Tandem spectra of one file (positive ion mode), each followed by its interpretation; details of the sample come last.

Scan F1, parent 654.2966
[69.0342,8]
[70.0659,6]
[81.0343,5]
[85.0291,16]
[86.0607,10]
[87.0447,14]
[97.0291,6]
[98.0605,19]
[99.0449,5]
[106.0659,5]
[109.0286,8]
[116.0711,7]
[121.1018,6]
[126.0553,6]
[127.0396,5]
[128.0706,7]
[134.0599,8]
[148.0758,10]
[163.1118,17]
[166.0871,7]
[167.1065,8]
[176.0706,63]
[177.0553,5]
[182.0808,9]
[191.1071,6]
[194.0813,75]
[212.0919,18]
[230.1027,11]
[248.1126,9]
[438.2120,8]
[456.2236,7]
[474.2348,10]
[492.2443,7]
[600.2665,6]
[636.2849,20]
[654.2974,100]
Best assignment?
Ion formula probably C28H48NO16+. Energy setting: 27.5.
Peak assignments: m/z 69.0342 C4H5O+ | m/z 70.0659 C4H8N+ | m/z 81.0343 C5H5O+ | m/z 85.0291 C4H5O2+ | m/z 86.0607 C4H8NO+ | m/z 87.0447 C4H7O2+ | m/z 97.0291 C5H5O2+ | m/z 98.0605 C5H8NO+ | m/z 99.0449 C5H7O2+ | m/z 106.0659 C7H8N+ | m/z 109.0286 C6H5O2+ | m/z 116.0711 C5H10NO2+ | m/z 121.1018 C9H13+ | m/z 126.0553 C6H8NO2+ | m/z 127.0396 C6H7O3+ | m/z 128.0706 C6H10NO2+ | m/z 134.0599 C8H8NO+ | m/z 148.0758 C9H10NO+ | m/z 163.1118 C11H15O+ | m/z 166.0871 C9H12NO2+ | m/z 167.1065 C10H15O2+ | m/z 176.0706 C10H10NO2+ | m/z 177.0553 C10H9O3+ | m/z 182.0808 C9H12NO3+ | m/z 191.1071 C12H15O2+ | m/z 194.0813 C10H12NO3+ | m/z 212.0919 C10H14NO4+ | m/z 230.1027 C10H16NO5+ | m/z 248.1126 C10H18NO6+ | m/z 456.2236 C22H34NO9+ | m/z 474.2348 C22H36NO10+ | m/z 492.2443 C22H38NO11+ | m/z 600.2665 C28H42NO13+ (loss of 3 H2O) | m/z 636.2849 C28H46NO15+ (loss of H2O) | m/z 654.2974 precursor

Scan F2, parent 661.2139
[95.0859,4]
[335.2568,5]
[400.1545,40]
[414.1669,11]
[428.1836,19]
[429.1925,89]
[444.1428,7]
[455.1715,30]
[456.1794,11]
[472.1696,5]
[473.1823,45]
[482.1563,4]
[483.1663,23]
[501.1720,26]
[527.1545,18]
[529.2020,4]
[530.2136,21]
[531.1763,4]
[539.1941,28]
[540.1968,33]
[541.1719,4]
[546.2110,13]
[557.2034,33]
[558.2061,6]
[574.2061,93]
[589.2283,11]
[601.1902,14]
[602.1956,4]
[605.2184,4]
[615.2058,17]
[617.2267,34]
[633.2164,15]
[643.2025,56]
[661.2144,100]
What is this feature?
Best formula C30H36ClF3N2O9 as [M+H]+; not identified further. Energy setting: 27.5.
Peak assignments: m/z 95.0859 C7H11+ | m/z 546.2110 C29H31F3NO6+ | m/z 574.2061 C30H31F3NO7+ (loss of H6ClNO2) | m/z 589.2283 C28H37ClF3N2O6+ (loss of C2O3) | m/z 617.2267 C29H37ClF3N2O7+ (loss of CO2) | m/z 633.2164 C29H37ClF3N2O8+ (loss of CO) | m/z 643.2025 C30H35ClF3N2O8+ (loss of H2O) | m/z 661.2144 precursor

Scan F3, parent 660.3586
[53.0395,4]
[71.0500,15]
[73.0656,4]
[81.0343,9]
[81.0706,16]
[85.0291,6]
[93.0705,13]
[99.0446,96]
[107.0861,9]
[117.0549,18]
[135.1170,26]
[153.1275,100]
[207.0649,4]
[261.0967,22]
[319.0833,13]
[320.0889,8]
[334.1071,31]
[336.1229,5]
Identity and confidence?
The ion is C32H54NO13+. Energy setting: 27.5.
Peak assignments: m/z 53.0395 C4H5+ | m/z 71.0500 C4H7O+ | m/z 73.0656 C4H9O+ | m/z 81.0343 C5H5O+ | m/z 81.0706 C6H9+ | m/z 85.0291 C4H5O2+ | m/z 93.0705 C7H9+ | m/z 99.0446 C5H7O2+ | m/z 107.0861 C8H11+ | m/z 117.0549 C5H9O3+ | m/z 135.1170 C10H15+ | m/z 153.1275 C10H17O+ | m/z 207.0649 C11H11O4+ | m/z 261.0967 C11H17O7+ | m/z 319.0833 C19H13NO4+• | m/z 334.1071 C20H16NO4+ | m/z 336.1229 C20H18NO4+

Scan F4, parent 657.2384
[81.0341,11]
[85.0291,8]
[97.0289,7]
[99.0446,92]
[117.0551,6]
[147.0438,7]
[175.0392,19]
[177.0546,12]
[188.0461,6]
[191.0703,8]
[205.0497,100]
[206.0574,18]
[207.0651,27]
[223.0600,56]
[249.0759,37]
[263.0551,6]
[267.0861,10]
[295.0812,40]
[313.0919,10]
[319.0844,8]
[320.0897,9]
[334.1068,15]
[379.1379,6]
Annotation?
Ion formula probably C30H41O16+. Energy setting: 27.5.
Peak assignments: m/z 81.0341 C5H5O+ | m/z 85.0291 C4H5O2+ | m/z 97.0289 C5H5O2+ | m/z 99.0446 C5H7O2+ | m/z 117.0551 C5H9O3+ | m/z 147.0438 C9H7O2+ | m/z 175.0392 C10H7O3+ | m/z 177.0546 C10H9O3+ | m/z 191.0703 C11H11O3+ | m/z 205.0497 C11H9O4+ | m/z 206.0574 C11H10O4+• | m/z 207.0651 C11H11O4+ | m/z 223.0600 C11H11O5+ | m/z 249.0759 C13H13O5+ | m/z 263.0551 C13H11O6+ | m/z 267.0861 C13H15O6+ | m/z 295.0812 C14H15O7+ | m/z 313.0919 C14H17O8+ | m/z 379.1379 C19H23O8+

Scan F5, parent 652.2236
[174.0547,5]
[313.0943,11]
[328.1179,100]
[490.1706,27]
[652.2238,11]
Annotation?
The ion is C30H38NO15+. Energy setting: 27.5.
Peak assignments: m/z 174.0547 C10H8NO2+ | m/z 313.0943 C17H15NO5+• | m/z 328.1179 C18H18NO5+ | m/z 490.1706 C24H28NO10+ | m/z 652.2238 precursor

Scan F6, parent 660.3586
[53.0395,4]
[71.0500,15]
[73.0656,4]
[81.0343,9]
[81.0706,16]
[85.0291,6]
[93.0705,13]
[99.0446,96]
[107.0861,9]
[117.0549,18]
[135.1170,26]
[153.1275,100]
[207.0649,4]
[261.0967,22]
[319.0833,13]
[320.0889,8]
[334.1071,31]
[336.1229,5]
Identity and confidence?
The ion is C32H54NO13+. Energy setting: 27.5.
Peak assignments: m/z 53.0395 C4H5+ | m/z 71.0500 C4H7O+ | m/z 73.0656 C4H9O+ | m/z 81.0343 C5H5O+ | m/z 81.0706 C6H9+ | m/z 85.0291 C4H5O2+ | m/z 93.0705 C7H9+ | m/z 99.0446 C5H7O2+ | m/z 107.0861 C8H11+ | m/z 117.0549 C5H9O3+ | m/z 135.1170 C10H15+ | m/z 153.1275 C10H17O+ | m/z 207.0649 C11H11O4+ | m/z 261.0967 C11H17O7+ | m/z 319.0833 C19H13NO4+• | m/z 334.1071 C20H16NO4+ | m/z 336.1229 C20H18NO4+

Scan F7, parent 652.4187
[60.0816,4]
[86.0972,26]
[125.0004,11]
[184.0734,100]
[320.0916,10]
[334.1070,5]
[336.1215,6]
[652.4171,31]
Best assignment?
The ion is C32H63NO10P+. Class: Glycerophospholipids. Energy setting: 27.5.
Peak assignments: m/z 60.0816 C3H10N+ | m/z 86.0972 C5H12N+ | m/z 125.0004 C2H6O4P+ | m/z 184.0734 C5H15NO4P+ | m/z 336.1215 C13H23NO7P+ | m/z 652.4171 precursor

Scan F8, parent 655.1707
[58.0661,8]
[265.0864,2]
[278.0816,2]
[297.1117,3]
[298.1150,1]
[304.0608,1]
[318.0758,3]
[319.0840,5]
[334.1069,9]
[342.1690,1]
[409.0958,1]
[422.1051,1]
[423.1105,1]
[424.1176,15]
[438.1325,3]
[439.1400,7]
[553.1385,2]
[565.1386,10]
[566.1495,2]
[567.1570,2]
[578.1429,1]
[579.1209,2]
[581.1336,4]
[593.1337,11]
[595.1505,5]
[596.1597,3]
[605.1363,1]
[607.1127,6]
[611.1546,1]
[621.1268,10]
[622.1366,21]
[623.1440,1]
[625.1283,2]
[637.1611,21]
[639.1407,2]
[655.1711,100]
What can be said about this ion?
Level 4: C24H29F3N4O14 | [M+H]+. Energy setting: 27.5.
Peak assignments: m/z 58.0661 C3H8N+ | m/z 297.1117 C18H17O4+ | m/z 566.1495 C23H27F3NO12+ (loss of CH3N3O2) | m/z 593.1337 C22H24F3N4O12+ (loss of C2H6O2) | m/z 595.1505 C22H26F3N4O12+ (loss of C2H4O2) | m/z 605.1363 C23H24F3N4O12+ (loss of CH6O2) | m/z 607.1127 C22H22F3N4O13+ (loss of C2H8O) | m/z 621.1268 C23H24F3N4O13+ (loss of CH6O) | m/z 622.1366 C23H25F3N4O13+• | m/z 623.1440 C23H26F3N4O13+ (loss of CH4O) | m/z 637.1611 C24H28F3N4O13+ (loss of H2O) | m/z 639.1407 C23H26F3N4O14+ (loss of CH4) | m/z 655.1711 precursor

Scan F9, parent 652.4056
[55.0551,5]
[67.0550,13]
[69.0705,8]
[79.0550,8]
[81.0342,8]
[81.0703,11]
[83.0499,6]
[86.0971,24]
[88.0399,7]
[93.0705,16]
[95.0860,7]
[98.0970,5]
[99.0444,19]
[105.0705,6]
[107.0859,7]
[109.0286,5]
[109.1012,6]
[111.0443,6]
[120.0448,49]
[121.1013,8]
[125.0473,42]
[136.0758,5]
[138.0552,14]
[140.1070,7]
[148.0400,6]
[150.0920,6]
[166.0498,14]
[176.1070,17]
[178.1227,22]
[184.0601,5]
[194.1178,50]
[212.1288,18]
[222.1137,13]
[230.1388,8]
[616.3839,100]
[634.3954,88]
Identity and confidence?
The ion is C35H58NO10+. Energy setting: 27.5.
Peak assignments: m/z 55.0551 C4H7+ | m/z 67.0550 C5H7+ | m/z 69.0705 C5H9+ | m/z 79.0550 C6H7+ | m/z 81.0342 C5H5O+ | m/z 81.0703 C6H9+ | m/z 83.0499 C5H7O+ | m/z 86.0971 C5H12N+ | m/z 88.0399 C3H6NO2+ | m/z 93.0705 C7H9+ | m/z 95.0860 C7H11+ | m/z 98.0970 C6H12N+ | m/z 99.0444 C5H7O2+ | m/z 105.0705 C8H9+ | m/z 107.0859 C8H11+ | m/z 109.0286 C6H5O2+ | m/z 109.1012 C8H13+ | m/z 111.0443 C6H7O2+ | m/z 120.0448 C7H6NO+ | m/z 121.1013 C9H13+ | m/z 125.0473 C6H7NO2+• | m/z 136.0758 C8H10NO+ | m/z 138.0552 C7H8NO2+ | m/z 140.1070 C8H14NO+ | m/z 148.0400 C8H6NO2+ | m/z 150.0920 C9H12NO+ | m/z 166.0498 C8H8NO3+ | m/z 176.1070 C11H14NO+ | m/z 178.1227 C11H16NO+ | m/z 184.0601 C8H10NO4+ | m/z 194.1178 C11H16NO2+ | m/z 212.1288 C11H18NO3+ | m/z 230.1388 C11H20NO4+ | m/z 616.3839 C35H54NO8+ (loss of 2 H2O) | m/z 634.3954 C35H56NO9+ (loss of H2O)

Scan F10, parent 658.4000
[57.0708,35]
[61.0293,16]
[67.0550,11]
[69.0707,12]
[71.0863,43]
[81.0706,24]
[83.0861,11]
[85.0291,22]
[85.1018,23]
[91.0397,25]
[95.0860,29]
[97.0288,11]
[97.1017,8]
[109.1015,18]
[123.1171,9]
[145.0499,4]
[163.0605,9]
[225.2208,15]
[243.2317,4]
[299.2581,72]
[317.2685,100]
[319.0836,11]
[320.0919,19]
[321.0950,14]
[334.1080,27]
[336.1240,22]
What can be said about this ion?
The ion is C30H60NO14+. Class: Glycerolipids. Energy setting: 27.5.
Peak assignments: m/z 57.0708 C4H9+ | m/z 61.0293 C2H5O2+ | m/z 67.0550 C5H7+ | m/z 69.0707 C5H9+ | m/z 71.0863 C5H11+ | m/z 81.0706 C6H9+ | m/z 83.0861 C6H11+ | m/z 85.0291 C4H5O2+ | m/z 85.1018 C6H13+ | m/z 91.0397 C3H7O3+ | m/z 95.0860 C7H11+ | m/z 97.0288 C5H5O2+ | m/z 97.1017 C7H13+ | m/z 109.1015 C8H13+ | m/z 123.1171 C9H15+ | m/z 145.0499 C6H9O4+ | m/z 163.0605 C6H11O5+ | m/z 225.2208 C15H29O+ | m/z 243.2317 C15H31O2+ | m/z 299.2581 C18H35O3+ | m/z 317.2685 C18H37O4+ | m/z 336.1240 C20H18NO4+

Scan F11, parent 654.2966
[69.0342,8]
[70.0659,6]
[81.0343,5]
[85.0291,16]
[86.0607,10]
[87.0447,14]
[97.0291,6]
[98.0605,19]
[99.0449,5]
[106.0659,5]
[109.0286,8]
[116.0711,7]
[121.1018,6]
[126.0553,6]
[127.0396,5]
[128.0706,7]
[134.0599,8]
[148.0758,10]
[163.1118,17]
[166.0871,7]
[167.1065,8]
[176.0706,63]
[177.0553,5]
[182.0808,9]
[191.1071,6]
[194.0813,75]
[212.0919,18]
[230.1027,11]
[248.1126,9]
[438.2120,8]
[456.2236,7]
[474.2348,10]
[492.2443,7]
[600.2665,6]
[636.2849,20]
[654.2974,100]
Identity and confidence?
Ion formula probably C28H48NO16+. Energy setting: 27.5.
Peak assignments: m/z 69.0342 C4H5O+ | m/z 70.0659 C4H8N+ | m/z 81.0343 C5H5O+ | m/z 85.0291 C4H5O2+ | m/z 86.0607 C4H8NO+ | m/z 87.0447 C4H7O2+ | m/z 97.0291 C5H5O2+ | m/z 98.0605 C5H8NO+ | m/z 99.0449 C5H7O2+ | m/z 106.0659 C7H8N+ | m/z 109.0286 C6H5O2+ | m/z 116.0711 C5H10NO2+ | m/z 121.1018 C9H13+ | m/z 126.0553 C6H8NO2+ | m/z 127.0396 C6H7O3+ | m/z 128.0706 C6H10NO2+ | m/z 134.0599 C8H8NO+ | m/z 148.0758 C9H10NO+ | m/z 163.1118 C11H15O+ | m/z 166.0871 C9H12NO2+ | m/z 167.1065 C10H15O2+ | m/z 176.0706 C10H10NO2+ | m/z 177.0553 C10H9O3+ | m/z 182.0808 C9H12NO3+ | m/z 191.1071 C12H15O2+ | m/z 194.0813 C10H12NO3+ | m/z 212.0919 C10H14NO4+ | m/z 230.1027 C10H16NO5+ | m/z 248.1126 C10H18NO6+ | m/z 456.2236 C22H34NO9+ | m/z 474.2348 C22H36NO10+ | m/z 492.2443 C22H38NO11+ | m/z 600.2665 C28H42NO13+ (loss of 3 H2O) | m/z 636.2849 C28H46NO15+ (loss of H2O) | m/z 654.2974 precursor

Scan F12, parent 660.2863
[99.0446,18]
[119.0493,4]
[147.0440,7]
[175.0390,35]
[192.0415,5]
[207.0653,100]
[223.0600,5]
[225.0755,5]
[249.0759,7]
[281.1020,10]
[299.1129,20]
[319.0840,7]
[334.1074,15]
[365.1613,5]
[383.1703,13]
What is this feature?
Likely formula C30H42O15 ([M+NH4]+, ion C30H46NO15+). Energy setting: 27.5.
Peak assignments: m/z 99.0446 C5H7O2+ | m/z 119.0493 C8H7O+ | m/z 147.0440 C9H7O2+ | m/z 175.0390 C10H7O3+ | m/z 207.0653 C11H11O4+ | m/z 223.0600 C11H11O5+ | m/z 225.0755 C11H13O5+ | m/z 249.0759 C13H13O5+ | m/z 281.1020 C14H17O6+ | m/z 299.1129 C14H19O7+ | m/z 334.1074 C20H16NO4+ | m/z 365.1613 C19H25O7+ | m/z 383.1703 C19H27O8+

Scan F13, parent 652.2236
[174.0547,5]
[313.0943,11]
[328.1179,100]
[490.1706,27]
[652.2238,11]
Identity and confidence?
The ion is C30H38NO15+. Energy setting: 27.5.
Peak assignments: m/z 174.0547 C10H8NO2+ | m/z 313.0943 C17H15NO5+• | m/z 328.1179 C18H18NO5+ | m/z 490.1706 C24H28NO10+ | m/z 652.2238 precursor

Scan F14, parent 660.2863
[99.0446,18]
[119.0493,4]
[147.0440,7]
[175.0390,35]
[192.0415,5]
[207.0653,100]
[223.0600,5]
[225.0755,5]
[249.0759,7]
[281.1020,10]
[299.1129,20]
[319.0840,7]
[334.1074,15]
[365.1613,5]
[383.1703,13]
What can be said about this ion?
Likely formula C30H42O15 ([M+NH4]+, ion C30H46NO15+). Energy setting: 27.5.
Peak assignments: m/z 99.0446 C5H7O2+ | m/z 119.0493 C8H7O+ | m/z 147.0440 C9H7O2+ | m/z 175.0390 C10H7O3+ | m/z 207.0653 C11H11O4+ | m/z 223.0600 C11H11O5+ | m/z 225.0755 C11H13O5+ | m/z 249.0759 C13H13O5+ | m/z 281.1020 C14H17O6+ | m/z 299.1129 C14H19O7+ | m/z 334.1074 C20H16NO4+ | m/z 365.1613 C19H25O7+ | m/z 383.1703 C19H27O8+

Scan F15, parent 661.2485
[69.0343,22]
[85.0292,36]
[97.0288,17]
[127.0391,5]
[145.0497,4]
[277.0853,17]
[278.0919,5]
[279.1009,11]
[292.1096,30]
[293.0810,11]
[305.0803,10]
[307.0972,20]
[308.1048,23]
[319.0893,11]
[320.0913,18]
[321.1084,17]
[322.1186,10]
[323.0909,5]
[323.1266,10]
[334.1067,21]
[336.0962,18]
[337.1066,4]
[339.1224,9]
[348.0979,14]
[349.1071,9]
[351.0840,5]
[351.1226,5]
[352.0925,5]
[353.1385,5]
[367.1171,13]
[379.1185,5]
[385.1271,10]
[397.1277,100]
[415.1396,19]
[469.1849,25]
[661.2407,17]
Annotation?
The ion is C33H41O14+. Energy setting: 27.5.
Peak assignments: m/z 69.0343 C4H5O+ | m/z 85.0292 C4H5O2+ | m/z 97.0288 C5H5O2+ | m/z 127.0391 C6H7O3+ | m/z 145.0497 C6H9O4+ | m/z 277.0853 C18H13O3+ | m/z 279.1009 C18H15O3+ | m/z 292.1096 C19H16O3+• | m/z 293.0810 C18H13O4+ | m/z 305.0803 C19H13O4+ | m/z 307.0972 C19H15O4+ | m/z 308.1048 C19H16O4+• | m/z 323.0909 C19H15O5+ | m/z 337.1066 C20H17O5+ | m/z 339.1224 C20H19O5+ | m/z 349.1071 C21H17O5+ | m/z 351.1226 C21H19O5+ | m/z 353.1385 C21H21O5+ | m/z 367.1171 C21H19O6+ | m/z 379.1185 C22H19O6+ | m/z 385.1271 C21H21O7+ | m/z 397.1277 C22H21O7+ | m/z 415.1396 C22H23O8+ | m/z 469.1849 C26H29O8+

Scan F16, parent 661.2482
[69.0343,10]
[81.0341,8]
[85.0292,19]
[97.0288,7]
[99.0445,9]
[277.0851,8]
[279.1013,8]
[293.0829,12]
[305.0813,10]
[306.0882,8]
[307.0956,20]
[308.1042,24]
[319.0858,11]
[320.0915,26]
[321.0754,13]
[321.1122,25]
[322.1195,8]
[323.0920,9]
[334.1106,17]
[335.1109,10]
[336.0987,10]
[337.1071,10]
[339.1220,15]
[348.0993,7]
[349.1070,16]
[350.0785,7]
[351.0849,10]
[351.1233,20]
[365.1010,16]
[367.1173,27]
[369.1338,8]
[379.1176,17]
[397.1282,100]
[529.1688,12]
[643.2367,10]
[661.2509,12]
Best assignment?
The ion is C33H41O14+. Energy setting: 27.5.
Peak assignments: m/z 69.0343 C4H5O+ | m/z 81.0341 C5H5O+ | m/z 85.0292 C4H5O2+ | m/z 97.0288 C5H5O2+ | m/z 99.0445 C5H7O2+ | m/z 277.0851 C18H13O3+ | m/z 279.1013 C18H15O3+ | m/z 305.0813 C19H13O4+ | m/z 307.0956 C19H15O4+ | m/z 308.1042 C19H16O4+• | m/z 321.0754 C19H13O5+ | m/z 321.1122 C20H17O4+ | m/z 323.0920 C19H15O5+ | m/z 337.1071 C20H17O5+ | m/z 339.1220 C20H19O5+ | m/z 349.1070 C21H17O5+ | m/z 351.1233 C21H19O5+ | m/z 365.1010 C21H17O6+ | m/z 367.1173 C21H19O6+ | m/z 369.1338 C21H21O6+ | m/z 379.1176 C22H19O6+ | m/z 397.1282 C22H21O7+ | m/z 529.1688 C27H29O11+ | m/z 643.2367 C33H39O13+ (loss of H2O) | m/z 661.2509 precursor

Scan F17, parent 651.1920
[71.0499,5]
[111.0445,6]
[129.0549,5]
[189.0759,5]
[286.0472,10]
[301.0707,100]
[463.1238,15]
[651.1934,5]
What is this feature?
Likely formula C30H34O16 ([M+H]+, ion C30H35O16+). Class: Flavonoids. Energy setting: 27.5.
Peak assignments: m/z 71.0499 C4H7O+ | m/z 111.0445 C6H7O2+ | m/z 129.0549 C6H9O3+ | m/z 189.0759 C8H13O5+ | m/z 301.0707 C16H13O6+ | m/z 463.1238 C22H23O11+ | m/z 651.1934 precursor

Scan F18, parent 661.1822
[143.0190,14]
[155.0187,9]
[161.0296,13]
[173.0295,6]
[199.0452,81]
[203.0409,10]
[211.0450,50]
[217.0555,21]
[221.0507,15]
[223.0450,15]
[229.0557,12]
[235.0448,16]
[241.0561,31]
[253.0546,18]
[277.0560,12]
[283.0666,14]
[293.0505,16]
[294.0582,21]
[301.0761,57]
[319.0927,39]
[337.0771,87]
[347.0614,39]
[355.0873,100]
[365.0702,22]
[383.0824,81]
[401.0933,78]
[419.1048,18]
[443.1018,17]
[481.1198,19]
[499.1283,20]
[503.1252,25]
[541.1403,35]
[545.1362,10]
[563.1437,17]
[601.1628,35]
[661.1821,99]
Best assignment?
Ion C24H37O21+; neutral C24H36O21, RDBE 7; structure open. Energy setting: 27.5.
Peak assignments: m/z 143.0190 C2H7O7+ | m/z 155.0187 C3H7O7+ | m/z 173.0295 C3H9O8+ | m/z 199.0452 C5H11O8+ | m/z 203.0409 C4H11O9+ | m/z 211.0450 C6H11O8+ | m/z 217.0555 C5H13O9+ | m/z 223.0450 C7H11O8+ | m/z 229.0557 C6H13O9+ | m/z 235.0448 C8H11O8+ | m/z 241.0561 C7H13O9+ | m/z 253.0546 C8H13O9+ | m/z 277.0560 C10H13O9+ | m/z 283.0666 C9H15O10+ | m/z 293.0505 C10H13O10+ | m/z 294.0582 C10H14O10+• | m/z 301.0761 C9H17O11+ | m/z 337.0771 C12H17O11+ | m/z 347.0614 C13H15O11+ | m/z 355.0873 C12H19O12+ | m/z 365.0702 C13H17O12+ | m/z 383.0824 C13H19O13+ | m/z 401.0933 C13H21O14+ | m/z 419.1048 C13H23O15+ | m/z 443.1018 C15H23O15+ | m/z 481.1198 C18H25O15+ | m/z 499.1283 C18H27O16+ | m/z 503.1252 C17H27O17+ | m/z 541.1403 C20H29O17+ | m/z 545.1362 C19H29O18+ | m/z 563.1437 C19H31O19+ (loss of C5H6O2) | m/z 601.1628 C22H33O19+ (loss of C2H4O2) | m/z 661.1821 precursor

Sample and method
Organism listed for the study: Coptis chinensis
MS platform: Q Exactive
Study: Reference metabolome of Coptis chinensis, several tissues, redundant spectra removed
